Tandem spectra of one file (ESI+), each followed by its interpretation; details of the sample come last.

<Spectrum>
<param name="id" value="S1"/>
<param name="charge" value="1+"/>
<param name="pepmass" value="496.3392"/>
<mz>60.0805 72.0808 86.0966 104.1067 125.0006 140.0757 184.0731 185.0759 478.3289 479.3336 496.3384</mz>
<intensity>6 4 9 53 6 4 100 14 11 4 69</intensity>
<label>"C3H10N+" "C4H10N+" "C5H12N+" "C5H14NO+" "" "" "C5H15NO4P+" "" "C24H49NO6P+ (H2O lost)" "" "C24H51NO7P+ precursor"</label>
</Spectrum>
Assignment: Level 3: LPC 16:0 | C24H50NO7P | [M+H]+. Branching and the place of the chain on the backbone are not determined. RT 150 s.

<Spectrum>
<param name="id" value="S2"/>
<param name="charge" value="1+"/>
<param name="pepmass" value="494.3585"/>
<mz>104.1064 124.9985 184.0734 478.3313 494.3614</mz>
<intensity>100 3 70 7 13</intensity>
<label>"C5H14NO+" "" "C5H15NO4P+" "" "C25H53NO6P+ precursor"</label>
</Spectrum>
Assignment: Lipid LPC O-17:1 (C25H52NO6P, [M+H]+); chains and positions are not fixed. Estimated probability 0.90. RT 147 s.

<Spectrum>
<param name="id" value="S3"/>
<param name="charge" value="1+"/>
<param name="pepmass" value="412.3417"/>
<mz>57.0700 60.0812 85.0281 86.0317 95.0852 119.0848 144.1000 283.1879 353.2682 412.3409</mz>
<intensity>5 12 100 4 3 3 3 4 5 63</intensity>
<label>"C4H9+" "C3H10N+" "C4H5O2+" "" "" "" "" "" "C21H37O4+ (C3H9N lost)" "C24H46NO4+ precursor"</label>
</Spectrum>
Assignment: Fragments are those of a acylcarnitine. Mass fits CAR 17:1, C24H45NO4, as [M+H]+. RT 144 s.

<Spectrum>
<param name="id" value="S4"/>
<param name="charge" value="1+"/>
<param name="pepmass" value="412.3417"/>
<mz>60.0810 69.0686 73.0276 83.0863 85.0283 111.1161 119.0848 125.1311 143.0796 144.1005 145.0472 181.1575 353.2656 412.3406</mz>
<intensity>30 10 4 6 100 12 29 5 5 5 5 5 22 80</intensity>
<label>"C3H10N+" "" "C3H5O2+" "" "C4H5O2+" "C8H15+" "C9H11+" "C9H17+" "" "C7H14NO2+" "" "C12H21O+" "C21H37O4+ (C3H9N lost)" "C24H46NO4+ precursor"</label>
</Spectrum>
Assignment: Lipid: CAR 17:1 (C24H45NO4, [M+H]+). RT 137 s.

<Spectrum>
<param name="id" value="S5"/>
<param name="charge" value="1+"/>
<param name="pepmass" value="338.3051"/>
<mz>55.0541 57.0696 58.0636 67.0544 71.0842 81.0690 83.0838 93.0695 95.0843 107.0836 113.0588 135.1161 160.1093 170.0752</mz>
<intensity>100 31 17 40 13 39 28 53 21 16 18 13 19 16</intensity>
<label>"C4H7+" "C4H9+" "" "C5H7+" "" "C6H9+" "" "C7H9+" "C7H11+" "" "C6H9O2+" "C10H15+" "" ""</label>
</Spectrum>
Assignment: Composition C21H40NO2+; not identified further. Estimated probability 0.98. RT 149 s.

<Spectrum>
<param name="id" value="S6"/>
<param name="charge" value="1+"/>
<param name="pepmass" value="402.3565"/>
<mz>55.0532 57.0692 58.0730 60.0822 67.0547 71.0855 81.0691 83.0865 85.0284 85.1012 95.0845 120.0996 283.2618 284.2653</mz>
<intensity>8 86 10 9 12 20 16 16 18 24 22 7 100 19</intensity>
<label>"C4H7+" "C4H9+" "" "" "C5H7+" "C5H11+" "C6H9+" "" "C4H5O2+" "C6H13+" "C7H11+" "" "C18H35O2+" ""</label>
</Spectrum>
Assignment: Composition C23H48NO4+; not identified further. Estimated probability 0.99. RT 159 s.
Candidates for C23H48NO4 [M]+, with the chance of each: 37% 2-hexadecanoyloxyethyl-bis(2-hydroxyethyl)-methylazanium, CCCCCCCCCCCCCCCC(=O)OCC[N+](C)(CCO)CCO; 63% none of these

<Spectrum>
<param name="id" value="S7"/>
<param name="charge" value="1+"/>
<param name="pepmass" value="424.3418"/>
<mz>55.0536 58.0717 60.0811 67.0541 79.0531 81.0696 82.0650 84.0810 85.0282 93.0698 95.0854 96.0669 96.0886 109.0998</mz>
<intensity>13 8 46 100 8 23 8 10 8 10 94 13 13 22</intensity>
<label>"C4H7+" "" "C3H10N+" "C5H7+" "C6H7+" "C6H9+" "C5H8N+" "C5H10N+" "C4H5O2+" "C7H9+" "C7H11+" "" "" "C8H13+"</label>
</Spectrum>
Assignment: Composition C25H46NO4+; not identified further. Estimated probability 0.94. RT 159 s.

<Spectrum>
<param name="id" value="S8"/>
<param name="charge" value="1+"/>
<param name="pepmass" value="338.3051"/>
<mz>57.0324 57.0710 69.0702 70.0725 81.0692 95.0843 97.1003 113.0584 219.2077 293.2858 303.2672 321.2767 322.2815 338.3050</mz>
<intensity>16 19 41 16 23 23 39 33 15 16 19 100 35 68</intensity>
<label>"C3H5O+" "" "C5H9+" "" "C6H9+" "C7H11+" "C7H13+" "C6H9O2+" "" "" "C21H35O+ (H2O + NH3 lost)" "C21H37O2+ (NH3 lost)" "" "C21H40NO2+ precursor"</label>
</Spectrum>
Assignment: Composition C21H40NO2+; not identified further. Estimated probability 0.95. RT 148 s.

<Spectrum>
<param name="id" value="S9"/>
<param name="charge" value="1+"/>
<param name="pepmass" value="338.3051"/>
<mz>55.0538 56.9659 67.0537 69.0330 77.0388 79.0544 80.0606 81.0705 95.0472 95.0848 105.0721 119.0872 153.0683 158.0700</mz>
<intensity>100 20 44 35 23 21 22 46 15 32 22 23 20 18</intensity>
<label>"C4H7+" "" "C5H7+" "C4H5O+" "C6H5+" "C6H7+" "" "C6H9+" "" "C7H11+" "" "" "" ""</label>
</Spectrum>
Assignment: Composition C21H40NO2+; not identified further. Estimated probability 0.95. RT 147 s.

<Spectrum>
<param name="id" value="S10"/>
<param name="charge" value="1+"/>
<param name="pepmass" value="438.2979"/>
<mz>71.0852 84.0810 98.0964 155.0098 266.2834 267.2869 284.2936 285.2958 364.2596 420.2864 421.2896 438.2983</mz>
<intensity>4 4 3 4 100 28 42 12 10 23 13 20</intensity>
<label>"" "C5H10N+" "C6H12N+" "C3H8O5P+" "C18H36N+" "" "C18H38NO+" "" "C18H39NO4P+ (C3H6O2 lost)" "C21H43NO5P+ (H2O lost)" "" "C21H45NO6P+ precursor"</label>
</Spectrum>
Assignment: C21H44NO6P, [M+H]+: LPE O-16:1 or an isomer (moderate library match). RT 153 s.

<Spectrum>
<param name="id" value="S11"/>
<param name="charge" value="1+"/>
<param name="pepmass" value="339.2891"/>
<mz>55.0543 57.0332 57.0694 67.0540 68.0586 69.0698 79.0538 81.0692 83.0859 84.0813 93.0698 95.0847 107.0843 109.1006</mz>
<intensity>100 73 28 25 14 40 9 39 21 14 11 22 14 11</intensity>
<label>"C4H7+" "C3H5O+" "C4H9+" "C5H7+" "" "C5H9+" "C6H7+" "C6H9+" "C6H11+" "" "C7H9+" "C7H11+" "C8H11+" "C8H13+"</label>
</Spectrum>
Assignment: Precursor ion composition C21H39O3+; no structure assigned. RT 153 s.

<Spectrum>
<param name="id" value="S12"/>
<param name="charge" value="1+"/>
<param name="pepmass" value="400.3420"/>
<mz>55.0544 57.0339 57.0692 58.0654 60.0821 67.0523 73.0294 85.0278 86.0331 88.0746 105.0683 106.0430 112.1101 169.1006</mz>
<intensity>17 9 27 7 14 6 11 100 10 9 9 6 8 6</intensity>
<label>"C4H7+" "C3H5O+" "C4H9+" "C3H8N+" "" "" "" "C4H5O2+" "" "" "" "" "" ""</label>
</Spectrum>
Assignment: [M+H]+ of C23H45NO4. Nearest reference: CAR 16:0; the fit is partial. Branching and the place of the chain on the backbone are not determined. RT 138 s.

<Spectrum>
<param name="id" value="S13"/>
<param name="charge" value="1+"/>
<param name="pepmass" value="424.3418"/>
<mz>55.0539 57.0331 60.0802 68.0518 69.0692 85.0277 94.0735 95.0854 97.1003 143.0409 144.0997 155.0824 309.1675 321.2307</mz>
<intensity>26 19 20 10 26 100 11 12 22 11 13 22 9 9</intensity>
<label>"C4H7+" "C3H5O+" "C3H10N+" "" "C5H9+" "C4H5O2+" "" "C7H11+" "C7H13+" "" "" "" "" ""</label>
</Spectrum>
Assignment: Level 3: C25H45NO4 | [M+H]+ | CAR 18:2 or isomer. RT 146 s.

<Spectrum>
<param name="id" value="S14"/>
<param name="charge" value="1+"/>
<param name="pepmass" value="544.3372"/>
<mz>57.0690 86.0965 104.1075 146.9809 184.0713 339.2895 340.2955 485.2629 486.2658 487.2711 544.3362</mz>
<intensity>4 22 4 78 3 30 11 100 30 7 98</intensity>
<label>"C4H9+" "C5H12N+" "" "C2H5NaO4P+" "" "C21H39O3+" "" "C23H43NaO7P+ (C3H9N lost)" "" "" "C26H52NNaO7P+ precursor"</label>
</Spectrum>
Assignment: Ion C26H52NNaO7P+, likely [M+Na]+ of C26H52NO7P; structure open. Estimated probability 0.94. RT 155 s.

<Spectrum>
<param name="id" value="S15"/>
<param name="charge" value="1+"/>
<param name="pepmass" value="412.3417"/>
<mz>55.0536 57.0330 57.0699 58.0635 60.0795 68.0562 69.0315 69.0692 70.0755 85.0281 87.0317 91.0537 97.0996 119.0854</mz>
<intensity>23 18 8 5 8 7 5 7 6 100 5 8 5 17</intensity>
<label>"C4H7+" "C3H5O+" "C4H9+" "" "" "" "" "C5H9+" "" "C4H5O2+" "" "C7H7+" "" "C9H11+"</label>
</Spectrum>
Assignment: Composition C24H46NO4+; not identified further. Estimated probability 1.00. RT 140 s.

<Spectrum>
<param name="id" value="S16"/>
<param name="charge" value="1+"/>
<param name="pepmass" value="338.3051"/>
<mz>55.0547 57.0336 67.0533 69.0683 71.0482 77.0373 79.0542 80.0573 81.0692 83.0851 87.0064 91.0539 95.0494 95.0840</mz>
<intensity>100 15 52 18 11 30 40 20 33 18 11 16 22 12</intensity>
<label>"C4H7+" "C3H5O+" "C5H7+" "" "C4H7O+" "C6H5+" "C6H7+" "" "C6H9+" "C6H11+" "" "C7H7+" "C6H7O+" ""</label>
</Spectrum>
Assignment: Composition C21H40NO2+; not identified further. Estimated probability 0.97. RT 148 s.

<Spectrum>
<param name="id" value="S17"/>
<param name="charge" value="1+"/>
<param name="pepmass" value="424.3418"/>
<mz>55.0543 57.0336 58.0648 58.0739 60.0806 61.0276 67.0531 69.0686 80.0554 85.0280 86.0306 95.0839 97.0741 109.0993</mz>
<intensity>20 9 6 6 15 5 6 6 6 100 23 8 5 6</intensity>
<label>"C4H7+" "C3H5O+" "C3H8N+" "" "C3H10N+" "C2H5O2+" "C5H7+" "" "" "C4H5O2+" "" "" "" ""</label>
</Spectrum>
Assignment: Composition C25H46NO4+; not identified further. Estimated probability 1.00. RT 143 s.

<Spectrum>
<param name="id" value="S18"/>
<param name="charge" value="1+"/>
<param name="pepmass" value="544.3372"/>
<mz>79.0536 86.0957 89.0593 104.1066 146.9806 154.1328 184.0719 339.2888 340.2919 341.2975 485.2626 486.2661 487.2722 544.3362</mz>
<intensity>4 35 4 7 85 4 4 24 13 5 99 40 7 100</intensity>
<label>"C6H7+" "C5H12N+" "" "C5H14NO+" "C2H5NaO4P+" "" "" "C21H39O3+" "" "" "C23H43NaO7P+ (C3H9N lost)" "" "" "C26H52NNaO7P+ precursor"</label>
</Spectrum>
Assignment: Ion C26H52NNaO7P+, likely [M+Na]+ of C26H52NO7P; structure open. Likely class: Glycerophospholipids. Estimated probability 0.93. RT 158 s.

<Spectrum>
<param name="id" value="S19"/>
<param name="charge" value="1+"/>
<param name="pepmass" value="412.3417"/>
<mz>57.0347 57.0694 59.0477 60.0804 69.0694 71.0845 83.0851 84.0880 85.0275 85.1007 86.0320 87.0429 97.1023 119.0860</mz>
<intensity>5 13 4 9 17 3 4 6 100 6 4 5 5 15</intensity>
<label>"" "C4H9+" "" "C3H10N+" "C5H9+" "" "C6H11+" "" "C4H5O2+" "C6H13+" "" "C4H7O2+" "" "C9H11+"</label>
</Spectrum>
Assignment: Composition C24H46NO4+; not identified further. Estimated probability 1.00. RT 138 s.

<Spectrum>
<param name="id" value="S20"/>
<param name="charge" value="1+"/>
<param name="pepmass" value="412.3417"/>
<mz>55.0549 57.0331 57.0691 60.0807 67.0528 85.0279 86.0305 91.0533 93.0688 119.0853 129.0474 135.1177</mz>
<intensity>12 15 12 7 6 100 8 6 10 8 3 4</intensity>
<label>"C4H7+" "C3H5O+" "C4H9+" "C3H10N+" "" "C4H5O2+" "" "C7H7+" "C7H9+" "C9H11+" "" ""</label>
</Spectrum>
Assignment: Composition C24H46NO4+; not identified further. Estimated probability 1.00. RT 141 s.

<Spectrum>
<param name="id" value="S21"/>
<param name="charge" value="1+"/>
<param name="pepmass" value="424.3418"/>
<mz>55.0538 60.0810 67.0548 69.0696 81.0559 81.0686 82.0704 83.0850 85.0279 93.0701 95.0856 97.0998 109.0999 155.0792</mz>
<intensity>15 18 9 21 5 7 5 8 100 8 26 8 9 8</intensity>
<label>"C4H7+" "C3H10N+" "C5H7+" "C5H9+" "" "C6H9+" "" "C6H11+" "C4H5O2+" "C7H9+" "C7H11+" "" "C8H13+" ""</label>
</Spectrum>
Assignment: Composition C25H46NO4+; not identified further. Estimated probability 1.00. RT 143 s.

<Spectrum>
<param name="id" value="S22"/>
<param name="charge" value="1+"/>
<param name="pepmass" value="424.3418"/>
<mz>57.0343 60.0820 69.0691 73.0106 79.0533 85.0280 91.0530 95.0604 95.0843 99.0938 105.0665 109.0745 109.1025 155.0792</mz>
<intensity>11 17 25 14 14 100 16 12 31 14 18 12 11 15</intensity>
<label>"" "" "C5H9+" "" "C6H7+" "C4H5O2+" "C7H7+" "" "C7H11+" "" "" "" "" ""</label>
</Spectrum>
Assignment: Composition C25H46NO4+; not identified further. Estimated probability 0.99. RT 146 s.

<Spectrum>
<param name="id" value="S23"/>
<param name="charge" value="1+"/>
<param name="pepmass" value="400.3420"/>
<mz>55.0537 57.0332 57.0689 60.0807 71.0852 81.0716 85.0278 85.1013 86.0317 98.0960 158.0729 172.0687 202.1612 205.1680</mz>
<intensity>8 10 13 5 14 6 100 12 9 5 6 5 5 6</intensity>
<label>"" "C3H5O+" "C4H9+" "C3H10N+" "C5H11+" "" "C4H5O2+" "C6H13+" "" "" "" "" "" ""</label>
</Spectrum>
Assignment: Tentative: CAR 16:0 (C23H45NO4, [M+H]+). Branching and the place of the chain on the backbone are not determined. RT 137 s.

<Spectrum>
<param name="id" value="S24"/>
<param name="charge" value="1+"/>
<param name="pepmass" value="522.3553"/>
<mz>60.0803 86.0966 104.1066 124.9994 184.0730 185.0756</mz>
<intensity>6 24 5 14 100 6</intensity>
<label>"C3H10N+" "C5H12N+" "C5H14NO+" "C2H6O4P+" "C5H15NO4P+" ""</label>
</Spectrum>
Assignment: lysophosphatidylcholine; LPC 18:1; C26H52NO7P; [M+H]+. The chain is known only by its carbons and double bonds. RT 163 s.

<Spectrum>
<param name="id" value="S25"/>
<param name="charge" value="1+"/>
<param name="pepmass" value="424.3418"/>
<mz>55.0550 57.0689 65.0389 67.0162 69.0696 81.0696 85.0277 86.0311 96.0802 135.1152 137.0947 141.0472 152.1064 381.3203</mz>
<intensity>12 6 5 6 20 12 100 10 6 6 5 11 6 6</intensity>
<label>"" "C4H9+" "C5H5+" "" "C5H9+" "C6H9+" "C4H5O2+" "" "C6H10N+" "" "C9H13O+" "" "C9H14NO+" ""</label>
</Spectrum>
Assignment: Composition C25H46NO4+; not identified further. Estimated probability 0.99. RT 139 s.

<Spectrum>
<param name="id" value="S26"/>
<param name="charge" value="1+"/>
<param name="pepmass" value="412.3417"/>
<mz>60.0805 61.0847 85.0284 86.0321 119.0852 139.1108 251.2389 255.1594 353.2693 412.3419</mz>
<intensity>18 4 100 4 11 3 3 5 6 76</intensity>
<label>"C3H10N+" "" "C4H5O2+" "" "C9H11+" "" "" "C14H23O4+" "C21H37O4+ (C3H9N lost)" "C24H46NO4+ precursor"</label>
</Spectrum>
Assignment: CAR 17:1, C24H45NO4, [M+H]+; acylcarnitine by its class-specific fragments. RT 151 s.

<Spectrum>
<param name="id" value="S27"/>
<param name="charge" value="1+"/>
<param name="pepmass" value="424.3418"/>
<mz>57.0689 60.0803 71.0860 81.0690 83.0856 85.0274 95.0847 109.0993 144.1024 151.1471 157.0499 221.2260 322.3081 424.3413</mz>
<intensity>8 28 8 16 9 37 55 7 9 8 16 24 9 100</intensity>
<label>"C4H9+" "C3H10N+" "C5H11+" "C6H9+" "C6H11+" "C4H5O2+" "C7H11+" "" "" "C11H19+" "C7H9O4+" "C16H29+" "C21H40NO+" "C25H46NO4+ precursor"</label>
</Spectrum>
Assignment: Composition C25H46NO4+; not identified further. Estimated probability 0.98. RT 165 s.

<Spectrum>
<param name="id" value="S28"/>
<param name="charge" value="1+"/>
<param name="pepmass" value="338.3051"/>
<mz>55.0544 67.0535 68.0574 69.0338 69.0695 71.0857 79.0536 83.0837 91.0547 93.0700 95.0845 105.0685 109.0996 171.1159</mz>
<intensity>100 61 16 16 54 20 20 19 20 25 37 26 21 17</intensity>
<label>"C4H7+" "C5H7+" "" "C4H5O+" "C5H9+" "C5H11+" "C6H7+" "" "C7H7+" "C7H9+" "C7H11+" "" "" "C13H15+"</label>
</Spectrum>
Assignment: Composition C21H40NO2+; not identified further. Estimated probability 0.93. RT 148 s.

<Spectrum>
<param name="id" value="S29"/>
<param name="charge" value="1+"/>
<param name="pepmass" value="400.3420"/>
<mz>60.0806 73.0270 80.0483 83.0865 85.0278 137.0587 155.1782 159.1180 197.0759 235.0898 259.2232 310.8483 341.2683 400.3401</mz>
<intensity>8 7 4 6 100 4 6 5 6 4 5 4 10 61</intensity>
<label>"C3H10N+" "" "" "" "C4H5O2+" "" "C11H23+" "" "" "" "" "" "C20H37O4+ (C3H9N lost)" "C23H46NO4+ precursor"</label>
</Spectrum>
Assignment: [M+H]+ of CAR 16:0, C23H45NO4 (rule-based lipid annotation). The spectrum gives chain length, not branching or attachment site. RT 137 s.

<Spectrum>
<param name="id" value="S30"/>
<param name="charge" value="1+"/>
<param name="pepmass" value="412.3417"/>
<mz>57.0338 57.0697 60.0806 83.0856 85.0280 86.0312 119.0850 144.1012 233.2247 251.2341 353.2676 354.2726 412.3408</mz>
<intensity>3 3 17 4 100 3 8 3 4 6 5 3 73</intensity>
<label>"" "" "C3H10N+" "" "C4H5O2+" "" "C9H11+" "" "C17H29+" "" "C21H37O4+ (C3H9N lost)" "" "C24H46NO4+ precursor"</label>
</Spectrum>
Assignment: Level 3: CAR 17:1 | C24H45NO4 | [M+H]+. The chain is known only by its carbons and double bonds. RT 148 s.

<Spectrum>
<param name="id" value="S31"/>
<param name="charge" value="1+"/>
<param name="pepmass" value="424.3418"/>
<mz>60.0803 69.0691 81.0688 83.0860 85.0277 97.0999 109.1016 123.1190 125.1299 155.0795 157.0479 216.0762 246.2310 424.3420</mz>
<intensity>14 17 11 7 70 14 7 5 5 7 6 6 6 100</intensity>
<label>"C3H10N+" "C5H9+" "C6H9+" "C6H11+" "C4H5O2+" "C7H13+" "C8H13+" "" "" "" "C7H9O4+" "" "" "C25H46NO4+ precursor"</label>
</Spectrum>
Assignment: Composition C25H46NO4+; not identified further. Estimated probability 0.99. RT 142 s.

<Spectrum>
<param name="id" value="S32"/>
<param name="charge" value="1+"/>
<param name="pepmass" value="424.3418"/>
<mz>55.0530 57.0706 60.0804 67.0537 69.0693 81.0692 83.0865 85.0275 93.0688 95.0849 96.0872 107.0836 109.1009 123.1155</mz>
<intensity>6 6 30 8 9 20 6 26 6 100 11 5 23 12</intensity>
<label>"C4H7+" "C4H9+" "C3H10N+" "C5H7+" "C5H9+" "C6H9+" "" "C4H5O2+" "C7H9+" "C7H11+" "" "" "C8H13+" "C9H15+"</label>
</Spectrum>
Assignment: Composition C25H46NO4+; not identified further. Estimated probability 0.99. RT 159 s.

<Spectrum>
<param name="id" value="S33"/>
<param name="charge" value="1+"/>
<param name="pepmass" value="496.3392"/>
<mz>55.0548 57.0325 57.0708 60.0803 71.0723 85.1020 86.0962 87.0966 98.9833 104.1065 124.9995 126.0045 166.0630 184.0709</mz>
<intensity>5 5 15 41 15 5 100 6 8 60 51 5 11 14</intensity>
<label>"" "C3H5O+" "" "C3H10N+" "" "" "C5H12N+" "" "H4O4P+" "C5H14NO+" "C2H6O4P+" "" "" ""</label>
</Spectrum>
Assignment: C24H51NO7P, [M]+: LPC 16:0 or an isomer (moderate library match). RT 150 s.

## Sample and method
Organism or sample type: Tunicata
Acquired on: 6545 Q-TOF LC/MS
Preparation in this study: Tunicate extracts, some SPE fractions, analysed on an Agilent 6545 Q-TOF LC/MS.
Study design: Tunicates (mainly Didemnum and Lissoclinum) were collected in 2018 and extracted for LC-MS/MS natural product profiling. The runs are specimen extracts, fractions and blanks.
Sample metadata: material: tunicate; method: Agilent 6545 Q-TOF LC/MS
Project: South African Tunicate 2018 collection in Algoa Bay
